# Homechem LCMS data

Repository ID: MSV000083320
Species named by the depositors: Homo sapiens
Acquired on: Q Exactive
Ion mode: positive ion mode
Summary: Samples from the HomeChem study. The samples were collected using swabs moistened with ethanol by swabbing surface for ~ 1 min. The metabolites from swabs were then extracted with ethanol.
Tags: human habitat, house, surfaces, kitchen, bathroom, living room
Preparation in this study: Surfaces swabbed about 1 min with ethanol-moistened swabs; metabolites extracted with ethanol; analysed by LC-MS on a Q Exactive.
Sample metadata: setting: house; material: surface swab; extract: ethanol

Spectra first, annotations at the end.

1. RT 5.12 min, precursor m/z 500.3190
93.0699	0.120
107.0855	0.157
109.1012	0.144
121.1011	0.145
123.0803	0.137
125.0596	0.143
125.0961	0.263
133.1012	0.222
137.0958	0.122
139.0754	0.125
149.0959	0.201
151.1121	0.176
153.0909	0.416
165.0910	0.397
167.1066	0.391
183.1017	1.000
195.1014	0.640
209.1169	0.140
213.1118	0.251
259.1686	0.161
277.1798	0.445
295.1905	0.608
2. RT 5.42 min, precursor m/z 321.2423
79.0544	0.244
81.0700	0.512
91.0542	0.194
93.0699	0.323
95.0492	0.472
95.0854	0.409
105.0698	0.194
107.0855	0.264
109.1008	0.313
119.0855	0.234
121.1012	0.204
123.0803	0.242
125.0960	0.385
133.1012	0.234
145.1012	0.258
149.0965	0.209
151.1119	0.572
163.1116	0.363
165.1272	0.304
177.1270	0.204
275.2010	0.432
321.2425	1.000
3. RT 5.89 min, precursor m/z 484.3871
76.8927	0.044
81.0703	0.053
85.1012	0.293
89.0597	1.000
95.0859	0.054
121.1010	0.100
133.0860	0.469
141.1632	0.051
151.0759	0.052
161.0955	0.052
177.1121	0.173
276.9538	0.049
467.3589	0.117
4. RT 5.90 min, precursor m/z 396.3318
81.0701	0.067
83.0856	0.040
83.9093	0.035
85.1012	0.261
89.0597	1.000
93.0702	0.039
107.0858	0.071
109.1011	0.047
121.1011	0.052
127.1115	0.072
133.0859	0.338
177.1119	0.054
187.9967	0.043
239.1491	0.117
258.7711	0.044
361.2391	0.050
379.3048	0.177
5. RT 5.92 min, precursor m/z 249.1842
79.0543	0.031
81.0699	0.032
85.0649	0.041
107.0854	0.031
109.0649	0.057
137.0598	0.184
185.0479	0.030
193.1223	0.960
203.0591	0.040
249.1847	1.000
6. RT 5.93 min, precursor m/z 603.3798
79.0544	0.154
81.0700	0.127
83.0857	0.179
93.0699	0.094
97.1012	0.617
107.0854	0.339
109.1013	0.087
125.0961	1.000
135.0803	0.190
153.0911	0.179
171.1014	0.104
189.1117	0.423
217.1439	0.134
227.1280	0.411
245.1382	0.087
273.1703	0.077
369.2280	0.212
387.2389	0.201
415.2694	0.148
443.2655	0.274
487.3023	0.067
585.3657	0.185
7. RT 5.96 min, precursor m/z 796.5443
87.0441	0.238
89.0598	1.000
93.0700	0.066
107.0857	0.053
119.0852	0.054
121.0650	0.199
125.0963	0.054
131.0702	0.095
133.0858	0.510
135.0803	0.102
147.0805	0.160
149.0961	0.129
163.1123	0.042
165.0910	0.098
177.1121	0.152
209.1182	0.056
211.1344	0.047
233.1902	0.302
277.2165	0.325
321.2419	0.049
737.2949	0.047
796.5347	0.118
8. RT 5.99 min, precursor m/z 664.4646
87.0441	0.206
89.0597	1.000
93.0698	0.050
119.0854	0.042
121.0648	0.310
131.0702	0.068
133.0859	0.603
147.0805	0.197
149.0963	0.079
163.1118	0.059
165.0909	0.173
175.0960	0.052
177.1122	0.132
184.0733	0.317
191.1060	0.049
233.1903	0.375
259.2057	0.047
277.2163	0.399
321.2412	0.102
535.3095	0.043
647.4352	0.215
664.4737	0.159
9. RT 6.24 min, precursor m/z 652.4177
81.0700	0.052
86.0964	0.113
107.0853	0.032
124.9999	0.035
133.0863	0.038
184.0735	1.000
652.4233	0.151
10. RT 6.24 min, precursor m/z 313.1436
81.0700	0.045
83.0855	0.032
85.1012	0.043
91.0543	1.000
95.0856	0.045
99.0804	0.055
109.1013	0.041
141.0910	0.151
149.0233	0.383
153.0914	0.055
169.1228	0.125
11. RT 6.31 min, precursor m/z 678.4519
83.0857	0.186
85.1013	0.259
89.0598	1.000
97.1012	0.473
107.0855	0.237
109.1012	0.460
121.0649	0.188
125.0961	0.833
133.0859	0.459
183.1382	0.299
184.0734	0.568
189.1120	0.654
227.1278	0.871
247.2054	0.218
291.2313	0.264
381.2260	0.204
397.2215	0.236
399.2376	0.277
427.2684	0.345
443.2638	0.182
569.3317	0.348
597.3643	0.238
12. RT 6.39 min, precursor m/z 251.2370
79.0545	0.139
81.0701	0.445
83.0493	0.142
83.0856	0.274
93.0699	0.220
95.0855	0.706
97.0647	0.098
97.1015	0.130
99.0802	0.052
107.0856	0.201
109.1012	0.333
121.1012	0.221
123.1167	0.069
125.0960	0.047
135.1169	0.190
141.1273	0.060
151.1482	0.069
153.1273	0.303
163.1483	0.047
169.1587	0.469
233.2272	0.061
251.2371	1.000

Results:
1 (500.3190): Ion C26H46NO8+, likely [M+NH4]+ of C26H42O8; structure open. (p = 0.95).
Peaks: 93.0699: C7H9+ | 107.0855: C8H11+ | 109.1012: C8H13+ | 125.0596: C7H9O2+ | 133.1012: C10H13+ | 137.0958: C9H13O+ | 139.0754: C8H11O2+ | 149.0959: C10H13O+ | 151.1121: C10H15O+ | 153.0909: C9H13O2+ | 165.0910: C10H13O2+ | 167.1066: C10H15O2+ | 183.1017: C10H15O3+ | 195.1014: C11H15O3+ | 209.1169: C12H17O3+ | 213.1118: C11H17O4+ | 259.1686: C17H23O2+ | 277.1798: C17H25O3+ | 295.1905: C17H27O4+
2 (321.2423): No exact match. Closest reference: FA 18:3;O ([M+H]+ 295.2268), shifted by +26.0157 (+C2H2). 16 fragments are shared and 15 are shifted. Likely C20H32O3, observed as [M+H]+. Treat the relationship as a lead only.
Peaks: 79.0544: C6H7+ | 81.0700: C6H9+ | 91.0542: C7H7+ | 93.0699: C7H9+ | 95.0492: C6H7O+ | 95.0854: C7H11+ | 105.0698: C8H9+ | 107.0855: C8H11+ | 109.1008: C8H13+ | 119.0855: C9H11+ | 133.1012: C10H13+ (loss of C10H20O3) | 145.1012: C11H13+ (loss of C9H20O3) | 149.0965: C10H13O+ (loss of C10H20O2) | 151.1119: C10H15O+ (loss of C10H18O2) | 165.1272: C11H17O+ (loss of C9H16O2) | 177.1270: C12H17O+ (loss of C8H16O2) | 321.2425: C20H33O3+ precursor
3 (484.3871): Ion C24H54NO8+, likely [M+NH4]+ of C24H50O8; structure open. (p = 0.96).
Ranked candidates for C24H50O8 [M+NH4]+: 0.50 CCCCCCCCCCOCCOCCOCCOCCOCCOCCOCCO | 0.50 not listed
Peaks: 81.0703: C6H9+ | 85.1012: C6H13+ | 89.0597: C4H9O2+ | 95.0859: C7H11+ | 133.0860: C6H13O3+ | 141.1632: C10H21+ | 151.0759: C9H11O2+ | 161.0955: C11H13O+ | 177.1121: C8H17O4+ | 467.3589: C24H51O8+ (loss of NH3)
4 (396.3318): Ion C20H46NO6+, likely [M+NH4]+ of C20H42O6; structure open. (p = 0.93).
Ranked candidates for C20H42O6 [M+NH4]+: 0.52 2-[2-[2-[2-(2-decoxyethoxy)ethoxy]ethoxy]ethoxy]ethanol, CCCCCCCCCCOCCOCCOCCOCCOCCO | 0.06 CCCCC(C)CCCCOCCOCCOCCOCCOCCO | 0.05 CCCCCCC(C)CCOCCOCCOCCOCCOCCO | 0.04 CC(C)CCCCCCCOCCOCCOCCOCCOCCO | 0.04 CCCCCC(C)CCCOCCOCCOCCOCCOCCO | 0.29 not listed
Peaks: 81.0701: C6H9+ | 83.0856: C6H11+ | 85.1012: C6H13+ | 89.0597: C4H9O2+ | 107.0858: C8H11+ | 109.1011: C8H13+ | 127.1115: C8H15O+ | 133.0859: C6H13O3+ | 177.1119: C8H17O4+ | 239.1491: C10H23O6+ (loss of C10H23N) | 379.3048: C20H43O6+ (loss of NH3)
5 (249.1842): Ion C16H25O2+, likely [M+H]+ of C16H24O2; structure open.
Ranked candidates for C16H24O2 [M+H]+: 0.37 3',5'-Bis(tert-butyl)-4'-hydroxyacetophenone, CC(=O)c1cc(C(C)(C)C)c(O)c(C(C)(C)C)c1 | 0.63 not listed
Peaks: 85.0649: C5H9O+ (loss of C11H16O) | 109.0649: C7H9O+ (loss of C9H16O) | 137.0598: C8H9O2+ (loss of C8H16) | 193.1223: C12H17O2+ (loss of C4H8) | 249.1847: C16H25O2+ precursor
6 (603.3798): Formula C30H47FN8O4 ([M+H]+), rings plus double bonds: 11. No structure assigned.
Peaks: 81.0700: C6H9+ | 83.0857: C6H11+ | 93.0699: C7H9+ | 97.1012: C7H13+ | 107.0854: C8H11+ | 109.1013: C8H13+ | 153.0911: C9H13O2+ | 171.1014: C9H15O3+ | 189.1117: C9H17O4+ | 227.1280: C12H19O4+ | 273.1703: C15H21N4O+ | 369.2280: C21H29N4O2+ | 415.2694: C23H35N4O3+ (loss of C7H13FN4O) | 443.2655: C24H35N4O4+ (loss of C6H13FN4) | 487.3023: C25H39N6O4+ (loss of C5H9FN2) | 585.3657: C30H46FN8O3+ (loss of H2O)
7 (796.5443): Ion C40H78NO14+, likely [M+NH4]+ of C40H74O14; structure open. (p = 0.94).
Ranked candidates for C40H74O14 [M+NH4]+: 0.48 Triton X-100.13, CC(C)(C)CC(C)(C)c1ccc(OCCOCCOCCOCCOCCOCCOCCOCCOCCOCCOCCOCCOCCO)cc1 | 0.15 CCCCCCCCc1ccc(OCCOCCOCCOCCOCCOCCOCCOCCOCCOCCOCCOCCOCCO)cc1 | 0.37 not listed
Peaks: 87.0441: C4H7O2+ | 89.0598: C4H9O2+ | 93.0700: C7H9+ | 107.0857: C8H11+ | 119.0852: C9H11+ | 121.0650: C8H9O+ | 131.0702: C6H11O3+ | 133.0858: C6H13O3+ | 147.0805: C10H11O+ | 149.0961: C10H13O+ | 163.1123: C11H15O+ | 165.0910: C10H13O2+ | 177.1121: C8H17O4+ | 233.1902: C16H25O+ | 277.2165: C18H29O2+ | 321.2419: C20H33O3+ | 796.5347: C40H78NO14+ precursor
8 (664.4646): Formula C34H62O11 ([M+NH4]+), rings plus double bonds: 4. No structure assigned.
Peaks: 87.0441: C4H7O2+ | 89.0597: C4H9O2+ | 93.0698: C7H9+ | 119.0854: C9H11+ | 121.0648: C8H9O+ | 131.0702: C6H11O3+ | 133.0859: C6H13O3+ | 147.0805: C10H11O+ | 149.0963: C10H13O+ | 163.1118: C11H15O+ | 165.0909: C10H13O2+ | 175.0960: C8H15O4+ | 177.1122: C8H17O4+ | 184.0733: C9H12O4+• | 191.1060: C12H15O2+ | 233.1903: C16H25O+ | 259.2057: C18H27O+ | 277.2163: C18H29O2+ | 321.2412: C20H33O3+ | 535.3095: C26H47O11+ (loss of C8H19N) | 647.4352: C34H63O11+ (loss of NH3)
9 (652.4177): Composition C32H63NO10P+; not identified further. (p = 0.99).
Peaks: 81.0700: C6H9+ | 86.0964: C5H12N+ | 184.0735: C5H15NO4P+ | 652.4233: C32H63NO10P+ precursor
10 (313.1436): Composition C19H21O4+; not identified further. Possibly formed in the source.
Peaks: 81.0700: C6H9+ | 85.1012: C6H13+ | 91.0543: C7H7+ | 95.0856: C7H11+ | 99.0804: C6H11O+ | 109.1013: C8H13+ | 141.0910: C8H13O2+ (loss of C11H8O2) | 149.0233: C8H5O3+ (loss of C11H16O) | 153.0914: C9H13O2+ (loss of C10H8O2)
11 (678.4519): Level 3: PC O-30:7 | C38H64NO7P | [M+H]+.
Peaks: 83.0857: C6H11+ | 85.1013: C6H13+ | 97.1012: C7H13+ | 107.0855: C8H11+ | 109.1012: C8H13+ | 121.0649: C8H9O+ | 183.1382: C11H19O2+ | 184.0734: C5H15NO4P+ | 189.1120: C9H17O4+ | 227.1278: C12H19O4+ | 247.2054: C17H27O+ | 291.2313: C19H31O2+
12 (251.2370): Composition C17H31O+; not identified further. (p = 0.99).
Peaks: 79.0545: C6H7+ (loss of C11H24O) | 81.0701: C6H9+ (loss of C11H22O) | 83.0493: C5H7O+ (loss of C12H24) | 83.0856: C6H11+ (loss of C11H20O) | 93.0699: C7H9+ (loss of C10H22O) | 95.0855: C7H11+ (loss of C10H20O) | 97.0647: C6H9O+ (loss of C11H22) | 97.1015: C7H13+ (loss of C10H18O) | 99.0802: C6H11O+ (loss of C11H20) | 107.0856: C8H11+ (loss of C9H20O) | 109.1012: C8H13+ (loss of C9H18O) | 123.1167: C9H15+ (loss of C8H16O) | 135.1169: C10H15+ (loss of C7H16O) | 141.1273: C9H17O+ (loss of C8H14) | 151.1482: C11H19+ (loss of C6H12O) | 153.1273: C10H17O+ (loss of C7H14) | 163.1483: C12H19+ (loss of C5H12O) | 169.1587: C11H21O+ (loss of C6H10) | 233.2272: C17H29+ (loss of H2O) | 251.2371: C17H31O+ precursor
